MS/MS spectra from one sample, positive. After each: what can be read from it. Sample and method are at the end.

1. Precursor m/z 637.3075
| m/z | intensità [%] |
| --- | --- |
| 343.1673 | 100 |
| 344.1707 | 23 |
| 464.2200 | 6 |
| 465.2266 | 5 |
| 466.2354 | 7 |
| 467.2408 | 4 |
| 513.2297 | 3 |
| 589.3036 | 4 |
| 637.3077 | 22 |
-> No annotation. RT = 4.8 min

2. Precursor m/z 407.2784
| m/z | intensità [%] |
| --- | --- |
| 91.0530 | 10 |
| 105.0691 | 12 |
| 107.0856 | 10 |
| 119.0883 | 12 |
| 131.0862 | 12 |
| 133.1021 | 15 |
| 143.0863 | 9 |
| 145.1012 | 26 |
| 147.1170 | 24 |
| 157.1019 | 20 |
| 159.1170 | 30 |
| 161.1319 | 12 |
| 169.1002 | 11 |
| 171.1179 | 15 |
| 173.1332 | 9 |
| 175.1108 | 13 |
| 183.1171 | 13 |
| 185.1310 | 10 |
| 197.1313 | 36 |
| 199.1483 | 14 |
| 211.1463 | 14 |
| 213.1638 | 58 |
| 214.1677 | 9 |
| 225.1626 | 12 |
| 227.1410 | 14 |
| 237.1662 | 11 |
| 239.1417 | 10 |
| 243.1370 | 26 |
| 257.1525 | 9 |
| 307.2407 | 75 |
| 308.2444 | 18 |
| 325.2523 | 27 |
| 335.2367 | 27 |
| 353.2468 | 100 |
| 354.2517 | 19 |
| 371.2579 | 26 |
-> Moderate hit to 3-alpha-7-beta-12-keto, C12CCC(C(C)CCC(=O)O)C1(C)C(=O)CC1C2C(O)CC2CC(O)CCC21C; C24H38O5 as [M+H]+. The formula is firmer than the structure. (Lipids and lipid-like molecules / Steroids and steroid derivatives). RT = 4.9 min.
Peaks: 371.2579 = C24H35O3+ (2 H2O lost) | 353.2468 = C24H33O2+ (3 H2O lost) | 335.2367 = C24H31O+ (H8O4 lost) | 325.2523 = C23H33O+ (CH6O4 lost) | 307.2407 = C23H31+ (CH8O5 lost) | 213.1638 = C16H21+ (C8H18O5 lost) | 199.1483 = C15H19+ | 197.1313 = C15H17+ | 183.1171 = C14H15+ | 173.1332 = C13H17+ | 171.1179 = C13H15+ | 161.1319 = C12H17+ | 159.1170 = C12H15+ | 157.1019 = C12H13+ | 147.1170 = C11H15+ | 145.1012 = C11H13+ | 143.0863 = C11H11+ | 133.1021 = C10H13+ | 131.0862 = C10H11+ | 107.0856 = C8H11+ | 105.0691 = C8H9+

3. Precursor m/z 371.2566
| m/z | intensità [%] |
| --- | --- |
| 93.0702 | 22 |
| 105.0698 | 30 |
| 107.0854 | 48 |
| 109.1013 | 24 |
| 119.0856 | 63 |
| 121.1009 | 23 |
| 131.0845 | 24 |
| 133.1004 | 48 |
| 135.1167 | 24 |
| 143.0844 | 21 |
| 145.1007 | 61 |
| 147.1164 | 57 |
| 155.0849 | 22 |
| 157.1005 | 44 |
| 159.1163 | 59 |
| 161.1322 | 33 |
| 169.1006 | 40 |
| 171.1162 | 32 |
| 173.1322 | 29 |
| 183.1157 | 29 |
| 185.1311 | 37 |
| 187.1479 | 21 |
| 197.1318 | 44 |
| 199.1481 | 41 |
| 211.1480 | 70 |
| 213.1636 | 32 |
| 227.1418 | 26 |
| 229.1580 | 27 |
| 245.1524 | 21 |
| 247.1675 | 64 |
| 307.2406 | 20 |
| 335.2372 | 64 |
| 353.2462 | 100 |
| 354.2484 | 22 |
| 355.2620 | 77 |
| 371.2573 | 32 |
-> Ion formula C24H35O3+; adduct and structure open. Class: Steroids and steroid derivatives. May be an in-source fragment. RT = 5.4 min.
Peaks: 371.2573 = C24H35O3+ (precursor) | 353.2462 = C24H33O2+ (H2O lost) | 335.2372 = C24H31O+ (2 H2O lost) | 307.2406 = C23H31+ (CH2O2 + H2O lost) | 245.1524 = C16H21O2+ (C8H14O lost) | 229.1580 = C16H21O+ (C8H14O2 lost) | 227.1418 = C16H19O+ (C8H16O2 lost) | 213.1636 = C16H21+ (C8H14O3 lost) | 211.1480 = C16H19+ (C8H16O3 lost) | 199.1481 = C15H19+ (C9H16O3 lost) | 197.1318 = C15H17+ (C9H18O3 lost) | 187.1479 = C14H19+ (C10H16O3 lost) | 173.1322 = C13H17+ (C11H18O3 lost) | 171.1162 = C13H15+ | 169.1006 = C13H13+ | 161.1322 = C12H17+ | 159.1163 = C12H15+ | 157.1005 = C12H13+ | 155.0849 = C12H11+ | 147.1164 = C11H15+ | 145.1007 = C11H13+ | 135.1167 = C10H15+ | 133.1004 = C10H13+ | 131.0845 = C10H11+ | 121.1009 = C9H13+ | 119.0856 = C9H11+ | 109.1013 = C8H13+ | 107.0854 = C8H11+ | 105.0698 = C8H9+ | 93.0702 = C7H9+

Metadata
Source: Homo sapiens
Acquired on: maXis
Sample metadata: extract: 90% ethanol, resuspended in 50% methanol; method: C18 RP-UHPLC, positive ESI, Bruker maXis Impact HD; material: feces (swab extract)
Study: feeding study
Tags: human, fecal, swab wash test
Repository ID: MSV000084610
